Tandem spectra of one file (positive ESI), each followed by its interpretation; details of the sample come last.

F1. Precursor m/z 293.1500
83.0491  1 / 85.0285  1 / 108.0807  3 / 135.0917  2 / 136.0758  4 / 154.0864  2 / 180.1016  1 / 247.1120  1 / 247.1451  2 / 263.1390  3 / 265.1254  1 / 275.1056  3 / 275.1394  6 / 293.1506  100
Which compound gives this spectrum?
Composition C15H21N2O4+; not identified further. Estimated probability 0.97. Eluted at 146 s.
Assigned peaks: 293.1506: precursor; 275.1394: C15H19N2O3+ (H2O lost); 263.1390: C14H19N2O3+ (CH2O lost); 247.1451: C14H19N2O2+ (CH2O2 lost); 180.1016: C10H14NO2+; 154.0864: C8H12NO2+; 136.0758: C8H10NO+; 135.0917: C8H11N2+; 108.0807: C7H10N+; 85.0285: C4H5O2+; 83.0491: C5H7O+

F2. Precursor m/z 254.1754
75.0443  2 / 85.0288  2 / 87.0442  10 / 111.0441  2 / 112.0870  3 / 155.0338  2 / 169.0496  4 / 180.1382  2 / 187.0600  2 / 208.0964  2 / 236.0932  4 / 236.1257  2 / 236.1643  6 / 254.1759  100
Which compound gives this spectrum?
Composition C14H24NO3+; not identified further. Estimated probability 0.93. Eluted at 142 s.
Assigned peaks: 254.1759: precursor; 236.1643: C14H22NO2+ (H2O lost); 180.1382: C11H18NO+ (C3H6O2 lost); 111.0441: C6H7O2+; 87.0442: C4H7O2+; 85.0288: C4H5O2+; 75.0443: C3H7O2+

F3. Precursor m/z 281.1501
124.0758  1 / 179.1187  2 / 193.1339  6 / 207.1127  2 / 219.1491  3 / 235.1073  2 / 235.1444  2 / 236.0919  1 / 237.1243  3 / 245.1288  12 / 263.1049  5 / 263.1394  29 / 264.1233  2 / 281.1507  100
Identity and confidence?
Composition C14H21N2O4+; not identified further. Estimated probability 0.97. Eluted at 143 s.
Assigned peaks: 281.1507: precursor; 264.1233: C14H18NO4+ (NH3 lost); 263.1394: C14H19N2O3+ (H2O lost); 245.1288: C14H17N2O2+ (2 H2O lost); 237.1243: C12H17N2O3+ (C2H4O lost); 236.0919: C12H14NO4+ (C2H7N lost); 235.1444: C13H19N2O2+ (CH2O2 lost); 235.1073: C12H15N2O3+ (C2H6O lost); 219.1491: C13H19N2O+ (CH2O3 lost); 207.1127: C11H15N2O2+ (C3H6O2 lost); 193.1339: C11H17N2O+ (C3H4O3 lost); 179.1187: C10H15N2O+; 124.0758: C7H10NO+

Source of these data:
Source given for the study: environmental samples
MS platform: Q Exactive
Preparation in this study: DOM extracted from seawater by solid-phase extraction (PPL cartridges); analysed by LC-MS on a Q Exactive.
Sample metadata: extract: solid-phase extraction (PPL); method: Q Exactive LC-MS; material: coral reef seawater dissolved organic matter; setting: coral reef
Data set: DOM - Curacao Coral Reef
